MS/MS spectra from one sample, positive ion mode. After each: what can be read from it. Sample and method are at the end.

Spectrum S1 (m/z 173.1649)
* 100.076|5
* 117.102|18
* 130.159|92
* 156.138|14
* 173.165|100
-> C9H21N2O+; most likely C9H20N2O as [M+H]+. No structure assigned. (p = 0.99). Observed at 3.5 min.
Ranked candidates for C9H20N2O [M+H]+: 1,1-dibutylurea, CCCCN(CCCC)C(N)=O 46%; something else 54%
Annotated peaks: m/z 173.165 C9H21N2O+ precursor; m/z 156.138 C9H18NO+ (NH3 lost); m/z 130.159 C8H20N+ (HNCO lost); m/z 117.102 C5H13N2O+ (C4H8 lost); m/z 100.076 C5H10NO+ (C4H11N lost)

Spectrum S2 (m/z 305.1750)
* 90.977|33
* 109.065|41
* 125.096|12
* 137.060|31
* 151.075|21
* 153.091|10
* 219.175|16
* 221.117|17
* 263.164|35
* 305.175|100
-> The ion is C18H25O4+. (p = 1.00). Observed at 3.6 min.
Annotated peaks: m/z 305.175 C18H25O4+ precursor; m/z 263.164 C16H23O3+ (C2H2O lost); m/z 221.117 C13H17O3+ (C5H8O lost); m/z 219.175 C15H23O+ (C3H2O3 lost); m/z 153.091 C9H13O2+; m/z 151.075 C9H11O2+; m/z 137.060 C8H9O2+; m/z 125.096 C8H13O+; m/z 109.065 C7H9O+

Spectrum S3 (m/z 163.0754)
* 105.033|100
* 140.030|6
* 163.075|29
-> C10H11O2+; most likely C10H10O2 as [M+H]+. No structure assigned. (p = 0.93). Observed at 3.6 min.
Ranked candidates for C10H10O2 [M+H]+: Allyl benzoate, C=CCOC(=O)c1ccccc1 37%; Benzoylacetone, CC(=O)CC(=O)c1ccccc1 20%; 1-(7-methoxycyclohepta-1,3,4,6-tetraen-1-yl)ethanone, COC1=CC=C=CC=C1C(C)=O 14%; something else 29%
Annotated peaks: m/z 163.075 C10H11O2+ precursor; m/z 105.033 C7H5O+ (C3H6O lost)

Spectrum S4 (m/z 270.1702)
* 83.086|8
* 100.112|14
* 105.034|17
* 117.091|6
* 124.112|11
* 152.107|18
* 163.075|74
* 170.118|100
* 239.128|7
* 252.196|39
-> The ion is C14H24NO4+. (p = 0.99). Observed at 3.7 min.
Annotated peaks: m/z 239.128 C13H19O4+ (CH5N lost); m/z 170.118 C9H16NO2+; m/z 152.107 C9H14NO+; m/z 117.091 C6H13O2+; m/z 105.034 C7H5O+; m/z 83.086 C6H11+

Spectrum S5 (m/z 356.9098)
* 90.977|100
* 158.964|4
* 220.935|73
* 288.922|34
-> No confident match or formula. Observed at 3.7 min.

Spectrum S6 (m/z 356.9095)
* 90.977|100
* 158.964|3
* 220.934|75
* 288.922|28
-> No annotation. Observed at 3.8 min.

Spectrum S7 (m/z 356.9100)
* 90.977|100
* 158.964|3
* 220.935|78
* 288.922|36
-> Unknown. Observed at 3.9 min.

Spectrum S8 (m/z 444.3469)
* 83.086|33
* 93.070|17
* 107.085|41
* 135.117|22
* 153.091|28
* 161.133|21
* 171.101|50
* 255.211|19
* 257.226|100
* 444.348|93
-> Ion formula probably C28H46NO3+. (p = 0.78). Observed at 3.9 min.
Annotated peaks: m/z 444.348 C28H46NO3+ precursor; m/z 257.226 C19H29+; m/z 255.211 C19H27+; m/z 171.101 C9H15O3+; m/z 161.133 C12H17+; m/z 153.091 C9H13O2+; m/z 135.117 C10H15+; m/z 107.085 C8H11+; m/z 93.070 C7H9+; m/z 83.086 C6H11+

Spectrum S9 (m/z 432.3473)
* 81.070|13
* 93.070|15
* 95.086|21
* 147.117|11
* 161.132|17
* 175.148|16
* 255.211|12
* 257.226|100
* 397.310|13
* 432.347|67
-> The ion is C27H46NO3+. (p = 0.99). Observed at 3.9 min.
Annotated peaks: m/z 432.347 C27H46NO3+ precursor; m/z 397.310 C27H41O2+ (H2O + NH3 lost); m/z 257.226 C19H29+; m/z 255.211 C19H27+; m/z 175.148 C13H19+; m/z 161.132 C12H17+; m/z 147.117 C11H15+; m/z 95.086 C7H11+; m/z 93.070 C7H9+; m/z 81.070 C6H9+

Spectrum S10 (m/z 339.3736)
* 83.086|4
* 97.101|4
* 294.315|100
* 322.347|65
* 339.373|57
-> C22H47N2+; most likely C22H46N2 as [M+H]+. No structure assigned. Class: Organonitrogen compounds. (p = 0.98). Observed at 4.0 min.
Ranked candidates for C22H46N2 [M+H]+: CCCCCCCCC=CCCCCCCCCCNCCCN (in silico) 13%; something else 87%
Annotated peaks: m/z 339.373 C22H47N2+ precursor; m/z 322.347 C22H44N+ (NH3 lost); m/z 294.315 C20H40N+ (C2H7N lost); m/z 97.101 C7H13+; m/z 83.086 C6H11+

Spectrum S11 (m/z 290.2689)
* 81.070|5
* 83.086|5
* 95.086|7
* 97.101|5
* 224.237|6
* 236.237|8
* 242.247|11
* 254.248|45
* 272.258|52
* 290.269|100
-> C16H36NO3+; most likely C16H35NO3 as [M+H]+. No structure assigned. (p = 0.97). Observed at 4.0 min.
Annotated peaks: m/z 290.269 C16H36NO3+ precursor; m/z 272.258 C16H34NO2+ (H2O lost); m/z 254.248 C16H32NO+ (2 H2O lost); m/z 242.247 C15H32NO+ (CH4O2 lost); m/z 236.237 C16H30N+ (3 H2O lost); m/z 224.237 C15H30N+ (CH6O3 lost); m/z 97.101 C7H13+; m/z 95.086 C7H11+; m/z 83.086 C6H11+; m/z 81.070 C6H9+

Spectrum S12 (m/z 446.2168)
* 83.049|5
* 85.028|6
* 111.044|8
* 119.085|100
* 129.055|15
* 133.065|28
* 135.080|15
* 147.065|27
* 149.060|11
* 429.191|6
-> Level 4: C23H29N5O3 | [M+Na]+. Observed at 4.1 min.
Annotated peaks: m/z 429.191 C23H26N4NaO3+ (NH3 lost); m/z 149.060 C9H9O2+; m/z 147.065 C5H8N4Na+; m/z 135.080 C9H11O+; m/z 133.065 C9H9O+; m/z 129.055 C6H9O3+; m/z 119.085 C9H11+; m/z 111.044 C6H7O2+; m/z 85.028 C4H5O2+; m/z 83.049 C5H7O+

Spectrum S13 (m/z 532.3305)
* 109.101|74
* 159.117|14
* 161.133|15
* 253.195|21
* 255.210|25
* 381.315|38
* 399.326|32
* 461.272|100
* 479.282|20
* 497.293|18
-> C27H50NO7S+; most likely C27H46O7S as [M+NH4]+. No structure assigned. Class: Steroids and steroid derivatives. (p = 0.98). Observed at 4.1 min.
Annotated peaks: m/z 497.293 C27H45O6S+ (H2O + NH3 lost); m/z 479.282 C27H43O5S+ (2 H2O + NH3 lost); m/z 461.272 C27H41O4S+ (H9NO3 lost); m/z 255.210 C19H27+; m/z 253.195 C19H25+; m/z 161.133 C12H17+; m/z 159.117 C12H15+; m/z 109.101 C8H13+

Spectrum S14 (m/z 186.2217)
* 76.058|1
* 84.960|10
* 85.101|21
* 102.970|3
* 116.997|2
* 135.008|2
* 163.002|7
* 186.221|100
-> The ion is C12H28N+. Class: Organonitrogen compounds. (p = 0.99). Observed at 4.1 min.
Annotated peaks: m/z 186.221 C12H28N+ precursor; m/z 85.101 C6H13+

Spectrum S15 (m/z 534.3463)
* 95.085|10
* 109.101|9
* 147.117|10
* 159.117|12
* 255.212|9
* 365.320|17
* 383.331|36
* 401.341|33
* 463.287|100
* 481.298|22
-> C27H52NO7S+; most likely C27H48O7S as [M+NH4]+. No structure assigned. Class: Steroids and steroid derivatives. (p = 0.98). Observed at 4.1 min.
Ranked candidates for C27H48O7S [M+NH4]+: CC(CCCC(C)C1CCC2C3C(O)CC4CC(O)CCC4(C)C3CC(O)C12C)COS(=O)(=O)O (in silico) 13%; something else 87%
Annotated peaks: m/z 481.298 C27H45O5S+ (2 H2O + NH3 lost); m/z 463.287 C27H43O4S+ (H9NO3 lost); m/z 255.212 C19H27+; m/z 159.117 C12H15+; m/z 147.117 C11H15+; m/z 109.101 C8H13+; m/z 95.085 C7H11+

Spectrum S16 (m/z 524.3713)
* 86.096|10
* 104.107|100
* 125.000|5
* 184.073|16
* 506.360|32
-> The ion is C26H55NO7P+. Class: Glycerophospholipids. (p = 1.00). Observed at 4.1 min.
Annotated peaks: m/z 506.360 C26H53NO6P+ (H2O lost); m/z 184.073 C5H15NO4P+; m/z 125.000 C2H6O4P+; m/z 104.107 C5H14NO+; m/z 86.096 C5H12N+

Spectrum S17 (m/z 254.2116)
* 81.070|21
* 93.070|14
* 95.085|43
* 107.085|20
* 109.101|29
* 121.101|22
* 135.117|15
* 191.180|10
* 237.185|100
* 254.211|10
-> The ion is C15H28NO2+. (p = 0.97). Observed at 4.2 min.
Annotated peaks: m/z 254.211 C15H28NO2+ precursor; m/z 237.185 C15H25O2+ (NH3 lost); m/z 191.180 C14H23+ (CH5NO2 lost); m/z 135.117 C10H15+; m/z 121.101 C9H13+; m/z 109.101 C8H13+; m/z 107.085 C8H11+; m/z 95.085 C7H11+; m/z 93.070 C7H9+; m/z 81.070 C6H9+

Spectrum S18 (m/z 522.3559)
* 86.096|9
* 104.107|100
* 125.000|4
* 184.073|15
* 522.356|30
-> The ion is C26H53NO7P+. Class: Glycerophospholipids. (p = 1.00). Observed at 4.2 min.
Annotated peaks: m/z 522.356 C26H53NO7P+ precursor; m/z 184.073 C5H15NO4P+; m/z 104.107 C5H14NO+; m/z 86.096 C5H12N+

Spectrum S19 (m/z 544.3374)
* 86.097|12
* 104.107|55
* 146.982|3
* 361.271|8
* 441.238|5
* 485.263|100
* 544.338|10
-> LPC 18:1, C26H52NO7P, [M+Na]+ (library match). The chain is known only by its carbons and double bonds. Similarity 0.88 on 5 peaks. Observed at 4.3 min.
Annotated peaks: m/z 544.338 C26H52NNaO7P+ precursor; m/z 485.263 C23H43NaO7P+ (C3H9N lost); m/z 441.238 C21H39NaO6P+; m/z 146.982 C2H5NaO4P+; m/z 104.107 C5H14NO+; m/z 86.097 C5H12N+

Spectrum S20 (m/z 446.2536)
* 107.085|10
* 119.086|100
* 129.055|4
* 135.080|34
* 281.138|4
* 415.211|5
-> C25H36NO6+; most likely C25H32O6 as [M+NH4]+. No structure assigned. (p = 0.90). Observed at 4.3 min.
Ranked candidates for C25H32O6 [M+NH4]+: Cc1ccc(C2OC(C(O)CO)C3OC(c4ccc(C)c(C)c4)OC(C)C3O2)cc1C 13%; Cc1ccc(C2OC3COC(c4ccc(C(C)C)cc4)OC3C(C(O)CO)O2)cc1C 9%; Cc1ccc(C2OCC3OC(c4ccc(C(C)C)cc4)OC(C(O)CO)C3O2)cc1C 5%; something else 73%
Annotated peaks: m/z 415.211 C24H31O6+ (CH5N lost); m/z 135.080 C9H11O+; m/z 119.086 C9H11+; m/z 107.085 C8H11+

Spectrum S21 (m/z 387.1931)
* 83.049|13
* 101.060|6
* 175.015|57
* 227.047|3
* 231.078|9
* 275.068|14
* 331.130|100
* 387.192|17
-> No annotation. Observed at 4.4 min.

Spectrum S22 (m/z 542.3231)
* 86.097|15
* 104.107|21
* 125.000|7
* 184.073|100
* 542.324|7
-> lysophosphatidylcholine; LPC 20:5; C28H48NO7P; [M+H]+. Double-bond position and branching are not determined. Observed at 4.5 min.
Annotated peaks: m/z 542.324 C28H49NO7P+ precursor; m/z 184.073 C5H15NO4P+; m/z 125.000 C2H6O4P+; m/z 104.107 C5H14NO+; m/z 86.097 C5H12N+

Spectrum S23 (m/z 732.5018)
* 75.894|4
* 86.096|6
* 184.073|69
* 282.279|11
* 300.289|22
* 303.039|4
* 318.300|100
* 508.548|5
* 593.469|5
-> Unknown. Observed at 4.5 min.

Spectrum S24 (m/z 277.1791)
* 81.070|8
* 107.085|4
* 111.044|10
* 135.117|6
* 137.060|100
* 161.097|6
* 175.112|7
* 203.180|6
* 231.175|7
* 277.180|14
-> The ion is C17H25O3+. (p = 1.00). Observed at 4.6 min.
Annotated peaks: m/z 277.180 C17H25O3+ precursor; m/z 231.175 C16H23O+ (CH2O2 lost); m/z 203.180 C15H23+ (C2H2O3 lost); m/z 175.112 C12H15O+; m/z 161.097 C11H13O+; m/z 137.060 C8H9O2+; m/z 135.117 C10H15+; m/z 111.044 C6H7O2+; m/z 107.085 C8H11+; m/z 81.070 C6H9+

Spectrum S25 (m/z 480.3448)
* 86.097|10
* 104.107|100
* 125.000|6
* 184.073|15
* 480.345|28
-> The ion is C24H51NO6P+. (p = 1.00). Observed at 4.7 min.
Annotated peaks: m/z 480.345 C24H51NO6P+ precursor; m/z 184.073 C5H15NO4P+; m/z 125.000 C2H6O4P+; m/z 104.107 C5H14NO+; m/z 86.097 C5H12N+

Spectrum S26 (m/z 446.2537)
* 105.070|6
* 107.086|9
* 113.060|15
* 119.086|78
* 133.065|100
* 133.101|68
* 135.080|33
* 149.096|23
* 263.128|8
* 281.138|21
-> C25H36NO6+; most likely C25H32O6 as [M+NH4]+. No structure assigned. (p = 0.96). Observed at 4.7 min.
Ranked candidates for C25H32O6 [M+NH4]+: Cc1ccc(C2OC3COC(c4ccc(C(C)C)cc4)OC3C(C(O)CO)O2)cc1C 19%; Cc1ccc(C2OCC3OC(c4ccc(C(C)C)cc4)OC(C(O)CO)C3O2)cc1C 10%; Cc1ccc(C2OC(C(O)CO)C3OC(c4ccc(C)c(C)c4)OC(C)C3O2)cc1C 5%; something else 66%
Annotated peaks: m/z 281.138 C15H21O5+; m/z 263.128 C15H19O4+; m/z 149.096 C10H13O+; m/z 135.080 C9H11O+; m/z 133.101 C10H13+; m/z 133.065 C9H9O+; m/z 119.086 C9H11+; m/z 113.060 C6H9O2+; m/z 107.086 C8H11+; m/z 105.070 C8H9+

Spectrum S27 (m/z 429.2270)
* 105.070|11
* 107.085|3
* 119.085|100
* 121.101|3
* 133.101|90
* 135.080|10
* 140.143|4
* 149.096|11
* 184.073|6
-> The ion is C25H33O6+. (p = 0.99). Observed at 4.7 min.
Annotated peaks: m/z 149.096 C10H13O+; m/z 135.080 C9H11O+; m/z 133.101 C10H13+; m/z 119.085 C9H11+; m/z 105.070 C8H9+

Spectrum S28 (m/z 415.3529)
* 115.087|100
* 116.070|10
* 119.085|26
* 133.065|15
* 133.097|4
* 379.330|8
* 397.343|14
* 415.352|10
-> C23H47N2O4+; most likely C23H46N2O4 as [M+H]+. No structure assigned. (p = 0.96). Observed at 4.7 min.
Ranked candidates for C23H46N2O4 [M+H]+: 3-hydroxyoctadecanoyl ornithine, CCCCCCCCCCCCCCCC(O)CC(=O)NC(CCCN)C(=O)O 20%; something else 80%
Annotated peaks: m/z 415.352 C23H47N2O4+ precursor; m/z 397.343 C23H45N2O3+ (H2O lost); m/z 133.065 C9H9O+; m/z 119.085 C9H11+; m/z 116.070 C5H10NO2+; m/z 115.087 C5H11N2O+

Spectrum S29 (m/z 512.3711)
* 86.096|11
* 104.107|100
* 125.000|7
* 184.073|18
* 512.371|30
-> The ion is C25H55NO7P+. Class: Glycerophospholipids. (p = 0.99). Observed at 4.8 min.
Annotated peaks: m/z 512.371 C25H55NO7P+ precursor; m/z 184.073 C5H15NO4P+; m/z 125.000 C2H6O4P+; m/z 104.107 C5H14NO+; m/z 86.096 C5H12N+

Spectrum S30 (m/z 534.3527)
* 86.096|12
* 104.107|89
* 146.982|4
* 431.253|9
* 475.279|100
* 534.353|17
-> C25H54NNaO7P+; most likely C25H54NO7P as [M+Na]+. No structure assigned. (p = 0.99). Observed at 4.8 min.
Ranked candidates for C25H54NO7P [M+Na]+: 1-O-(2-methoxyhexadecyl)-glycerol-3-phosphocholine, CCCCCCCCCCCCCCC(COCC(O)COP(=O)([O-])OCC[N+](C)(C)C)OC 30%; CCCCCCCCCCCCCCCC(C)(O)OCC(O)COP(=O)([O-])OCC[N+](C)(C)C 6%; CCCCCCCCCCCCCCC(O)COCC(COP(=O)([O-])OCC[N+](C)(C)C)OC 6%; something else 58%
Annotated peaks: m/z 534.353 C25H54NNaO7P+ precursor; m/z 475.279 C22H45NaO7P+ (C3H9N lost); m/z 431.253 C20H41NaO6P+; m/z 104.107 C5H14NO+; m/z 86.096 C5H12N+

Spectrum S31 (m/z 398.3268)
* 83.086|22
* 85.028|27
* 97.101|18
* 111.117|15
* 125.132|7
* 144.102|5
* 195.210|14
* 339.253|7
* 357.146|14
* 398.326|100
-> acylcarnitine; CAR 16:1; C23H43NO4; [M+H]+. Observed at 4.8 min.
Annotated peaks: m/z 398.326 C23H44NO4+ precursor; m/z 339.253 C20H35O4+ (C3H9N lost); m/z 195.210 C14H27+; m/z 144.102 C7H14NO2+; m/z 125.132 C9H17+; m/z 111.117 C8H15+; m/z 97.101 C7H13+; m/z 85.028 C4H5O2+; m/z 83.086 C6H11+

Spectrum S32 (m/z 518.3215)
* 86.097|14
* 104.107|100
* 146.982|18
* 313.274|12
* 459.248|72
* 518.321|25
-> C24H50NO7P, seen as [M+Na]+: LPC 16:0. Branching and the place of the chain on the backbone are not determined. Observed at 4.9 min.
Annotated peaks: m/z 518.321 C24H50NNaO7P+ precursor; m/z 459.248 C21H41NaO7P+ (C3H9N lost); m/z 313.274 C19H37O3+; m/z 146.982 C2H5NaO4P+; m/z 104.107 C5H14NO+; m/z 86.097 C5H12N+

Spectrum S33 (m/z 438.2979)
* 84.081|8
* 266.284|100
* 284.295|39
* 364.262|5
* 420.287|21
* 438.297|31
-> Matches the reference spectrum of LPE O-16:1: C21H44NO6P, ion [M+H]+. The chain is known only by its carbons and double bonds. Observed at 4.9 min.
Annotated peaks: m/z 438.297 C21H45NO6P+ precursor; m/z 420.287 C21H43NO5P+ (H2O lost); m/z 364.262 C18H39NO4P+ (C3H6O2 lost); m/z 284.295 C18H38NO+; m/z 266.284 C18H36N+; m/z 84.081 C5H10N+

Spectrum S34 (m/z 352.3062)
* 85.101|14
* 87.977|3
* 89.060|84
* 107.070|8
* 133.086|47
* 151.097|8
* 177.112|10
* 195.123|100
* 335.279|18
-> C18H42NO5+; most likely C18H38O5 as [M+NH4]+. No structure assigned. Class: Organooxygen compounds. (p = 0.98). Observed at 5.0 min.
Ranked candidates for C18H38O5 [M+NH4]+: 2-[2-[2-(2-decoxyethoxy)ethoxy]ethoxy]ethanol, CCCCCCCCCCOCCOCCOCCOCCO 37%; 2-[2-[2-[2-(8-methylnonoxy)ethoxy]ethoxy]ethoxy]ethanol, CC(C)CCCCCCCOCCOCCOCCOCCO 5%; something else 58%
Annotated peaks: m/z 335.279 C18H39O5+ (NH3 lost); m/z 195.123 C8H19O5+; m/z 151.097 C6H15O4+; m/z 107.070 C4H11O3+; m/z 85.101 C6H13+

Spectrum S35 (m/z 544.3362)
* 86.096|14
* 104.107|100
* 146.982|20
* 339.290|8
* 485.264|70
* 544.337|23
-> [M+Na]+ of LPC 18:1, C26H52NO7P; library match, given at the level the spectrum supports. Double-bond position and branching are not determined. Observed at 5.0 min.
Annotated peaks: m/z 544.337 C26H52NNaO7P+ precursor; m/z 485.264 C23H43NaO7P+ (C3H9N lost); m/z 339.290 C21H39O3+; m/z 146.982 C2H5NaO4P+; m/z 104.107 C5H14NO+; m/z 86.096 C5H12N+

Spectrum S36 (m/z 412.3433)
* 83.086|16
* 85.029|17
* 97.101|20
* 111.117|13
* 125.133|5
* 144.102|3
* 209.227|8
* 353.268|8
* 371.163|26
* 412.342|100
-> Level 3: CAR 17:1 | C24H45NO4 | [M+H]+. The chain is known only by its carbons and double bonds. Observed at 5.1 min.
Annotated peaks: m/z 412.342 C24H46NO4+ precursor; m/z 353.268 C21H37O4+ (C3H9N lost); m/z 209.227 C15H29+; m/z 144.102 C7H14NO2+; m/z 125.133 C9H17+; m/z 111.117 C8H15+; m/z 97.101 C7H13+; m/z 85.029 C4H5O2+; m/z 83.086 C6H11+

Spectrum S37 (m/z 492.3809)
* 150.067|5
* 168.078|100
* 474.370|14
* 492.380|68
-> The ion is C26H55NO5P+. (p = 0.99). Observed at 5.2 min.
Annotated peaks: m/z 492.380 C26H55NO5P+ precursor; m/z 474.370 C26H53NO4P+ (H2O lost); m/z 168.078 C5H15NO3P+

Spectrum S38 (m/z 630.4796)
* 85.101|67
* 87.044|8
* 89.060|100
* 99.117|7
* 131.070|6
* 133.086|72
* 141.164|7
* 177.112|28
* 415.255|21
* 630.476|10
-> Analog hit: Polidocanol | CCCCCCCCCCCCOCCOCCOCCOCCOCCOCCOCCOCCOCCO | [M+NH4]+ | delta +30.0106 | +CH2O. Likely C31H64O11, observed as [M+NH4]+. The scaffold is a hypothesis. Observed at 5.2 min.
Annotated peaks: m/z 630.476 C31H68NO11+ precursor; m/z 415.255 C18H39O10+; m/z 177.112 C8H17O4+; m/z 133.086 C6H13O3+; m/z 131.070 C6H11O3+; m/z 99.117 C7H15+; m/z 89.060 C4H9O2+; m/z 87.044 C4H7O2+; m/z 85.101 C6H13+

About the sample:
Organism or sample type: Tunicata
Instrument: Q Exactive
Preparation in this study: Frozen tunicate tissue extracted with dichloromethane-methanol (2:1); reverse phase C18 LC, ESI positive, Q Exactive.
Material: tunicate tissue
Extract: dichloromethane-methanol (2:1)
Strain: Didemnum sp 006 RSA SPN Brightorangecrust
Method: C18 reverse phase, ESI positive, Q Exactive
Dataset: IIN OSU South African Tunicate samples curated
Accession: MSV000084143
